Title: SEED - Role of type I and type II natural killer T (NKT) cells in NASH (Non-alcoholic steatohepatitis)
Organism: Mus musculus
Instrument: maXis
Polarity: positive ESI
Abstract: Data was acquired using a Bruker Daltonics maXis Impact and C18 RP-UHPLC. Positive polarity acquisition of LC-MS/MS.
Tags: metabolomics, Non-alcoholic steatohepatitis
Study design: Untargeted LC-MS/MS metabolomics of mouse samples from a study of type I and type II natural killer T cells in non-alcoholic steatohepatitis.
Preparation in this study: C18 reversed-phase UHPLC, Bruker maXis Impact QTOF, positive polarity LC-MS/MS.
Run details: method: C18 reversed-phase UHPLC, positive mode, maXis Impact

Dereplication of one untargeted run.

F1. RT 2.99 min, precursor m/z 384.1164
{"peak_mz": [129.104, 136.063, 148.062, 162.078, 163.081, 188.057, 192.052, 193.056, 206.068, 234.063, 235.067, 252.073, 253.077, 254.076, 384.115], "rel": [1, 10, 2, 20, 2, 14, 12, 1, 11, 14, 1, 100, 9, 1, 4], "annotation": ["", "C5H6N5+ protonated adenine", "", "", "", "", "", "", "", "", "", "", "", "", "precursor"]}
What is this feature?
C14H17N5O8, seen as [M+H]+. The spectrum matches S-N6-succinyladenosine, O=C(O)CC(Nc1ncnc2c1ncn2C1OC(CO)C(O)C1O)C(=O)O (MSI level 2). Compound class: Purine nucleosides.

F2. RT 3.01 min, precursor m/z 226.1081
{"peak_mz": [70.069, 82.068, 83.049, 84.084, 101.062, 110.067, 116.072, 120.082, 126.056, 127.040, 136.075, 152.072, 156.978, 164.071, 166.961, 174.986, 180.067, 180.105, 184.971, 207.113, 208.098, 226.108], "rel": [2, 1, 2, 2, 3, 1, 1, 2, 100, 21, 3, 3, 2, 5, 2, 5, 1, 2, 4, 2, 7, 40], "annotation": ["", "", "", "", "", "", "", "", "C6H8NO2+", "C6H7O3+", "", "", "", "C9H10NO2+", "", "", "", "", "", "", "C11H14NO3+", "precursor"]}
What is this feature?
Ion C11H16NO4+, likely [M+H]+ of C11H15NO4; structure open. (p = 0.95).
Candidates for C11H15NO4 [M+H]+, with the chance of each: 5-(3-hydroxy-2-methyl-4-oxo-1-pyridinyl)pentanoic acid, Cc1c(O)c(=O)ccn1CCCCC(=O)O 22%; not listed 78%

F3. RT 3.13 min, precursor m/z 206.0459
{"peak_mz": [91.057, 104.049, 115.055, 118.066, 120.084, 120.957, 132.046, 134.078, 138.964, 143.073, 146.060, 158.061, 159.095, 160.041, 161.044, 166.959, 174.985, 178.051, 179.054, 206.045], "rel": [3, 5, 5, 8, 5, 4, 92, 3, 4, 4, 8, 5, 3, 26, 4, 3, 11, 100, 9, 3], "annotation": ["", "C7H6N+", "", "", "", "", "C8H6NO+", "", "", "", "", "", "", "C9H6NO2+", "", "", "", "C9H8NO3+", "", "precursor"]}
Identity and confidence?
[M+H]+ of C10H7NO4. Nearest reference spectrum xanthurenic acid, c12[nH]c(C(=O)O)cc(=O)c1cccc2O; the fit is partial, so an isomer is as likely. Compound class: Organoheterocyclic compounds / Quinolines and derivatives.

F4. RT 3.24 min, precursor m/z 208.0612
{"peak_mz": [92.051, 106.067, 116.051, 117.054, 134.061, 135.065, 144.046, 145.048, 148.040, 162.056, 163.060], "rel": [2, 1, 12, 1, 16, 1, 26, 2, 9, 100, 7], "annotation": ["", "", "C8H6N+", "", "C8H8NO+", "", "C9H6NO+", "", "C8H6NO2+", "C9H8NO2+", ""]}
Identity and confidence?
Ion C10H10NO4+, likely [M+H]+ of C10H9NO4; structure open. Likely class: Indoles and derivatives. (p = 1.00).
Candidates for C10H9NO4 [M+H]+, with the chance of each: 2-(7-hydroxy-2-oxo-1,3-dihydroindol-3-yl)acetic acid, O=C(O)CC1C(=O)Nc2c(O)cccc21 14%; 2-(6-hydroxy-2-oxo-1,3-dihydroindol-3-yl)acetic acid, O=C(O)CC1C(=O)Nc2cc(O)ccc21 5%; 2-(5-hydroxy-2-oxo-1,3-dihydroindol-3-yl)acetic acid, O=C(O)CC1C(=O)Nc2ccc(O)cc21 (in silico) 3%; not listed 78%

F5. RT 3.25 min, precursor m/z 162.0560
{"peak_mz": [77.039, 79.056, 89.040, 90.044, 105.045, 106.066, 107.050, 110.017, 116.051, 117.055, 119.018, 128.025, 133.055, 134.061, 135.063, 143.040, 144.046, 145.051, 146.060, 148.008, 148.041, 162.056], "rel": [3, 4, 51, 4, 10, 5, 10, 3, 100, 15, 2, 5, 6, 41, 3, 4, 78, 13, 6, 6, 8, 45], "annotation": ["", "", "C7H5+", "", "", "C7H8N+", "C7H7O+", "", "C8H6N+", "", "", "", "", "C8H8NO+", "", "", "C9H6NO+", "", "", "", "C8H6NO2+", "precursor"]}
Best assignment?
The ion is C9H8NO2+. Likely class: Quinolines and derivatives. (p = 1.00)

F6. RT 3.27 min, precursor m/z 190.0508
{"peak_mz": [89.040, 92.051, 105.046, 106.068, 107.051, 115.057, 116.051, 134.061, 135.066, 142.065, 144.047, 146.062, 148.041, 162.056, 163.059, 170.059], "rel": [11, 15, 5, 6, 11, 8, 63, 26, 7, 8, 59, 10, 20, 100, 8, 7], "annotation": ["C7H5+", "C6H6N+", "", "", "", "", "C8H6N+", "C8H8NO+", "", "", "", "C9H8NO+", "C8H6NO2+", "C9H8NO2+", "", ""]}
Annotation?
The ion is C10H8NO3+. (p = 1.00)

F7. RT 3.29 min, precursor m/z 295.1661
{"peak_mz": [83.050, 84.083, 86.097, 95.062, 97.078, 101.061, 110.072, 120.081, 121.078, 129.103, 133.077, 134.080, 136.066, 149.107, 161.105, 162.051, 177.103, 195.114, 196.116, 197.128, 226.049, 295.166], "rel": [4, 2, 2, 5, 3, 8, 2, 5, 4, 2, 20, 2, 2, 1, 2, 1, 5, 88, 7, 5, 2, 100], "annotation": ["C5H7O+", "", "", "C5H7N2+", "", "C5H9O2+", "", "C8H10N+", "C7H9N2+", "", "C8H9N2+", "", "", "", "", "", "C10H13N2O+", "C10H15N2O2+", "", "", "", "precursor"]}
Annotation?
Tentative composition C15H23N2O4+. (p = 0.61)

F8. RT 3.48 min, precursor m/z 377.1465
{"peak_mz": [70.066, 84.083, 86.098, 99.046, 110.071, 120.081, 129.103, 136.077, 147.117, 159.094, 172.088, 173.092, 175.088, 198.065, 200.082, 216.079, 243.088, 244.090, 253.088, 285.100, 359.135, 377.147], "rel": [1, 3, 3, 2, 3, 5, 2, 3, 2, 3, 13, 2, 2, 4, 9, 7, 100, 13, 2, 2, 5, 34], "annotation": ["", "", "", "", "", "", "", "", "", "", "C10H10N3+", "", "", "", "C11H10N3O+", "", "", "", "", "", "C17H19N4O5+", "precursor"]}
Identity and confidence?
Tentative: Riboflavin (C17H20N4O6, [M+H]+), Cc1cc2nc3c(=O)[nH]c(=O)nc-3n(CC(O)C(O)C(O)CO)c2cc1C, or a close isomer. Compound class: Organoheterocyclic compounds > Pteridines and derivatives.

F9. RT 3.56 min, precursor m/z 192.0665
{"peak_mz": [91.056, 104.050, 117.059, 118.067, 128.050, 129.051, 132.045, 133.048, 146.061, 147.064], "rel": [3, 2, 1, 6, 62, 6, 20, 1, 100, 8], "annotation": ["C7H7+", "C7H6N+", "", "", "C9H6N+", "", "C8H6NO+", "", "C9H8NO+", ""]}
Best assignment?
[M+H]+ of (2-oxo-2,3-dihydro-1H-indol-3-yl)acetic acid (C10H9NO3); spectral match. O=C(O)CC1C(O)=Nc2ccccc21 The isomer 2-oxo-1,2,3,4-tetrahydroquinoline-4-carboxylic acid (O=C1CC(C(=O)O)c2ccccc2N1) fits about as well. (Organoheterocyclic compounds > Indoles and derivatives)

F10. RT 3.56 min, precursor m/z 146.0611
{"peak_mz": [79.001, 91.056, 102.049, 105.046, 117.058, 118.067, 128.051, 129.051, 130.046, 132.045, 144.045, 146.061], "rel": [3, 16, 3, 7, 5, 6, 100, 30, 8, 9, 4, 28], "annotation": ["", "C7H7+", "", "", "", "C8H8N+", "C9H6N+", "", "", "C8H6NO+", "", "precursor"]}
What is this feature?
The ion is C9H8NO+. Likely class: Isoquinolines and derivatives. Possibly formed in the source. (p = 1.00)

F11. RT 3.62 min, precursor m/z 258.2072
{"peak_mz": [70.068, 79.056, 81.072, 84.082, 91.055, 93.072, 95.086, 107.088, 109.103, 123.119, 147.115, 194.189, 198.929, 212.168, 222.156, 222.187, 223.188, 234.952, 240.197, 241.201, 242.207, 258.207], "rel": [2, 2, 5, 2, 1, 2, 5, 1, 2, 2, 3, 1, 1, 2, 2, 35, 5, 7, 100, 15, 2, 35], "annotation": ["", "", "", "", "", "", "C7H11+", "", "", "", "", "", "", "", "", "C14H24NO+", "", "", "C14H26NO2+", "", "", "precursor"]}
Which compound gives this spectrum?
Ion C14H28NO3+, likely [M+H]+ of C14H27NO3; structure open. (p = 0.93).
Candidates for C14H27NO3 [M+H]+, with the chance of each: CC1NC(CCCCCCCC(=O)O)CCC1O 21%; not listed 79%

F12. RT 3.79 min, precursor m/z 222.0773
{"peak_mz": [116.051, 134.061, 144.046, 148.040, 162.055, 163.062, 165.024, 174.984, 176.982, 194.992, 210.044], "rel": [10, 14, 20, 7, 100, 6, 5, 6, 7, 5, 6], "annotation": ["C8H6N+", "C8H8NO+", "C9H6NO+", "C8H6NO2+", "C9H8NO2+", "", "", "", "", "", ""]}
What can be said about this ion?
Ion C11H12NO4+, likely [M+H]+ of C11H11NO4; structure open. Likely class: Indoles and derivatives. (p = 0.98).
Candidates for C11H11NO4 [M+H]+, with the chance of each: Methyl 5-hydroxyoxindole-3-acetate, COC(=O)CC1C(=O)Nc2ccc(O)cc21 11%; 3,5-dihydroxy-3-(2-oxopropyl)-1H-indol-2-one, CC(=O)CC1(O)C(=O)Nc2ccc(O)cc21 5%; not listed 84%

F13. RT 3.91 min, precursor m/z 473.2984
{"peak_mz": [86.098, 102.056, 110.072, 118.086, 120.081, 129.103, 130.067, 136.077, 147.113, 183.115, 197.130, 201.124, 215.140, 216.144, 229.124, 229.156, 231.171, 243.135, 244.138, 315.124, 356.221, 471.225], "rel": [74, 14, 8, 9, 12, 7, 7, 10, 5, 8, 24, 17, 100, 12, 7, 9, 39, 92, 10, 6, 8, 6], "annotation": ["", "C4H8NO2+", "C5H8N3+", "", "C8H10N+", "C6H13N2O+", "", "C8H10NO+", "C6H15N2O2+", "C9H15N2O2+", "C10H17N2O2+", "C9H17N2O3+", "C10H19N2O3+", "", "C15H17O2+", "C11H21N2O3+", "C11H23N2O3+", "C11H19N2O4+", "", "", "C17H30N3O5+", ""]}
What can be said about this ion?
Ion C22H41N4O7+, likely [M+H]+ of C22H40N4O7; structure open. (p = 0.98)

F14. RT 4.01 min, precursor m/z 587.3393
{"peak_mz": [86.098, 118.088, 120.082, 129.103, 136.077, 141.102, 155.117, 183.115, 200.140, 201.126, 201.141, 215.139, 228.135, 229.118, 229.154, 231.171, 243.135, 284.125, 357.178, 358.177, 360.213, 470.256], "rel": [30, 9, 7, 9, 11, 11, 10, 13, 100, 9, 11, 24, 55, 9, 27, 9, 22, 8, 53, 9, 8, 9], "annotation": ["", "C5H12NO2+", "C8H10N+", "C6H13N2O+", "C8H10NO+", "", "", "C9H15N2O2+", "C9H18N3O2+", "", "", "", "C10H18N3O3+", "", "", "C11H23N2O3+", "C11H19N2O4+", "", "C15H25N4O6+", "", "", ""]}
Identity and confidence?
Ion C26H47N6O9+, likely [M+H]+ of C26H46N6O9; structure open. Likely class: Carboxylic acids and derivatives. (p = 0.98)

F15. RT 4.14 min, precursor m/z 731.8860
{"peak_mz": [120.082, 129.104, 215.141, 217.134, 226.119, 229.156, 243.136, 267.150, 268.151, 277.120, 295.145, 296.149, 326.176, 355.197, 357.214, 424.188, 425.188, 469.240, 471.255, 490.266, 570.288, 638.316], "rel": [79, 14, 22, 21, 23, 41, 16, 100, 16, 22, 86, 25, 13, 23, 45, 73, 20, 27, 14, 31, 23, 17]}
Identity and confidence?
No confident match or formula.

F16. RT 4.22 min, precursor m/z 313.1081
{"peak_mz": [107.050, 120.082, 130.067, 145.068, 173.061, 207.082, 219.078, 221.096, 222.104, 225.093, 231.082, 239.109, 249.092, 250.097, 253.086, 259.075, 267.102, 268.106, 277.086, 278.091, 295.096, 296.101], "rel": [59, 8, 9, 9, 10, 19, 8, 26, 7, 44, 16, 9, 64, 10, 11, 15, 100, 16, 46, 8, 36, 9], "annotation": ["C7H7O+", "", "", "", "", "", "", "", "", "C15H13O2+", "", "C16H15O2+", "C17H13O2+", "", "C16H13O3+", "", "C17H15O3+", "", "C18H13O3+", "", "", ""]}
Annotation?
Level 3: related to the [M+H]+ ion of 3-phenyllactic acid, O=C(O)C(O)Cc1ccccc1, with +C9H6O2 (+146.0368 Da). Ion C18H17O5+, neutral C18H16O5. Treat the relationship as a lead only.

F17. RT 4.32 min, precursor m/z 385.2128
{"peak_mz": [72.083, 91.055, 93.071, 107.050, 120.081, 121.066, 122.069, 136.078, 137.062, 145.102, 149.061, 150.065, 205.131, 219.152, 220.134, 221.138, 237.160, 238.163, 383.207, 385.214], "rel": [5, 1, 1, 6, 1, 23, 2, 1, 1, 1, 38, 3, 2, 3, 100, 11, 45, 7, 1, 5], "annotation": ["", "", "", "C7H7O+", "", "C8H9O+", "", "", "", "", "C9H9O2+", "", "", "", "C13H18NO2+", "", "C13H21N2O2+", "", "", ""]}
What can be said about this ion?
The ion is C22H29N2O4+. (p = 0.99)

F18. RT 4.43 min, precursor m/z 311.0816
{"peak_mz": [92.051, 93.055, 108.045, 110.060, 120.057, 125.059, 127.049, 141.055, 154.063, 155.071, 156.012, 156.078, 157.015, 157.080, 158.009, 173.059, 218.025, 230.082, 231.083, 245.104, 246.104, 311.082], "rel": [20, 3, 39, 3, 2, 2, 5, 4, 13, 6, 40, 100, 2, 6, 2, 10, 9, 4, 3, 15, 2, 21], "annotation": ["C6H6N+", "", "C6H6NO+", "", "", "", "", "C7H9O3+", "C6H8N3O2+", "C8H11O3+", "C6H6NO2S+", "C6H10N3O2+", "", "", "", "C9H7N3O+•", "C6H8N3O4S+", "", "", "C12H13N4O2+", "", "precursor"]}
Best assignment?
Neutral formula C12H14N4O4S ([M+H]+); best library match Sulfadimethoxine, SMILES COc1cc(NS(=O)(=O)c2ccc(N)cc2)nc(OC)n1. The spectrum does not separate it from Sulfadoxine (COc1ncnc(NS(=O)(=O)c2ccc(N)cc2)c1OC). (Benzene and substituted derivatives)

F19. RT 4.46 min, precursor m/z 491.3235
{"peak_mz": [72.081, 84.047, 86.098, 110.074, 120.082, 121.083, 132.103, 159.091, 184.074, 185.166, 213.162, 219.150, 220.149, 229.156, 231.170, 233.167, 234.169, 245.132, 247.144, 261.160, 262.165, 346.144], "rel": [9, 10, 52, 9, 100, 12, 8, 9, 14, 13, 16, 40, 8, 14, 31, 99, 21, 7, 14, 77, 18, 8], "annotation": ["C4H10N+", "", "C5H12N+", "", "C8H10N+", "", "C6H14NO2+", "", "", "C10H21N2O+", "C11H21N2O2+", "C13H19N2O+", "", "C11H21N2O3+", "", "C14H21N2O+", "", "", "C14H19N2O2+", "C15H21N2O2+", "", ""]}
Annotation?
Ion C26H43N4O5+, likely [M+H]+ of C26H42N4O5; structure open. Likely class: Polypeptides. (p = 0.97)

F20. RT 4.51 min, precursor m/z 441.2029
{"peak_mz": [117.034, 145.029, 146.033, 149.061, 177.056, 178.059, 179.060, 248.129, 265.156, 266.158], "rel": [3, 30, 3, 4, 100, 12, 1, 3, 10, 1], "annotation": ["C8H5O+", "C9H5O2+", "", "C9H9O2+ (piece *C=Cc1ccc(O)c(OC)c1)", "C10H9O3+ feruloyl acylium", "", "", "C14H18NO3+ (piece *CCCCNC(=O)C=Cc1ccc(O)c(OC)c1)", "C14H21N2O3+ (piece *NCCCCNC(=O)C=Cc1ccc(O)c(OC)c1)", ""]}
What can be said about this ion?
Putatively Diferuloyl putrescine (C24H28N2O6, [M+H]+): COc1cc(C=CC(=O)NCCCCNC(=O)C=Cc2ccc(O)c(OC)c2)ccc1O. Class: Benzenoids > Phenols.

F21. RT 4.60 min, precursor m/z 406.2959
{"peak_mz": [105.071, 107.088, 119.087, 121.101, 133.103, 135.118, 147.118, 157.103, 159.121, 171.118, 175.113, 195.139, 197.136, 341.249, 353.248, 360.293, 370.275, 371.263, 388.286, 389.290, 404.238, 406.297], "rel": [3, 6, 3, 5, 4, 5, 6, 4, 5, 4, 3, 4, 4, 4, 19, 4, 11, 4, 73, 19, 4, 100], "annotation": ["C8H9+", "", "C9H11+", "C9H13+", "C10H13+", "C10H15+", "C11H15+", "", "", "C13H15+", "C12H15O+", "C12H19O2+", "", "C23H33O2+", "C24H33O2+", "C23H38NO2+", "C24H36NO2+", "C24H35O3+", "C24H38NO3+", "", "", "precursor"]}
Which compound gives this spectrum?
The ion is C24H40NO4+. Likely class: Steroids and steroid derivatives. (p = 1.00)

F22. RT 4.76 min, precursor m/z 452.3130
{"peak_mz": [95.062, 110.072, 111.076, 112.087, 120.080, 137.052, 140.071, 145.100, 147.119, 156.078, 157.080, 159.120, 175.113, 177.058, 211.144, 271.205, 406.307, 407.306, 408.321, 449.274, 450.298, 452.313], "rel": [4, 46, 3, 3, 2, 2, 5, 2, 2, 34, 2, 3, 2, 3, 2, 2, 23, 7, 5, 2, 8, 100], "annotation": ["C5H7N2+", "C5H8N3+", "", "C5H10N3+", "", "", "", "", "", "C6H10N3O2+", "", "", "", "", "", "", "C23H40N3O3+", "", "", "", "", "precursor"]}
Which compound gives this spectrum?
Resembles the [M+H]+ spectrum of FA 18:2 amide of histidine (m/z 418.3064); the precursor differs by +H2O2. Likely C24H41N3O5, observed as [M+H]+. The link is tentative.

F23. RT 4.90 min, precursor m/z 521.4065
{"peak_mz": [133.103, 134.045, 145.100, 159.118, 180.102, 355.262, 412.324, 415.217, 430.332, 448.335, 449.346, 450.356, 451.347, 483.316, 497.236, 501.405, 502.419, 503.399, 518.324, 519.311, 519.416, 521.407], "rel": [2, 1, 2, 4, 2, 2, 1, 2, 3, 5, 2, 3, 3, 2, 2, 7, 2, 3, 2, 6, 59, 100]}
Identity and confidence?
Unassigned.

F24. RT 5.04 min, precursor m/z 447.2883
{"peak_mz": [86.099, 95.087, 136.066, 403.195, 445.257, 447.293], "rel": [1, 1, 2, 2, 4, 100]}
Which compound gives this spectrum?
Unknown.

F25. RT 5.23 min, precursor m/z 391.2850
{"peak_mz": [107.087, 109.102, 119.086, 121.102, 133.102, 135.118, 145.103, 147.118, 149.133, 159.118, 161.133, 173.133, 177.129, 185.134, 193.123, 195.139, 199.150, 213.165, 254.203, 337.253, 355.264, 356.267], "rel": [12, 11, 14, 15, 22, 23, 21, 31, 17, 52, 31, 21, 13, 11, 10, 12, 17, 16, 11, 24, 100, 22], "annotation": ["C8H11+", "C8H13+", "C9H11+", "C9H13+", "C10H13+", "C10H15+", "C11H13+", "C11H15+", "C11H17+", "C12H15+", "C12H17+", "C13H17+", "C12H17O+", "C14H17+", "C12H17O2+", "C12H19O2+", "C15H19+", "C16H21+", "C19H26+•", "C24H33O+", "C24H35O2+", ""]}
What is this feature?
Ion C24H39O4+, likely [M+H]+ of C24H38O4; structure open. Likely class: Steroids and steroid derivatives. (p = 0.81).
Candidates, with the chance of each: CC(CCC(=O)O)C1CCC2C3CC(=O)C4CC(O)CCC4(C)C3CCC12C as [M+H]+ 16%; 3beta,7beta-Dihydroxychol-5-en-24-oic Acid, CC(CCC(=O)O)C1CCC2C3C(O)C=C4CC(O)CCC4(C)C3CCC12C as [M+H]+ 6%; Muricholic acid, CC(CCC(=O)O)C1CCC2C3C(O)C(O)C4CC(O)CCC4(C)C3CCC12C as [M+H-H2O]+ 4%; 12alpha-hydroxy-3-oxo-5beta-cholan-24-oate, CC(CCC(=O)O)C1CCC2C3CCC4CC(=O)CCC4(C)C3CC(O)C12C as [M+H]+ 4%; not listed 70%
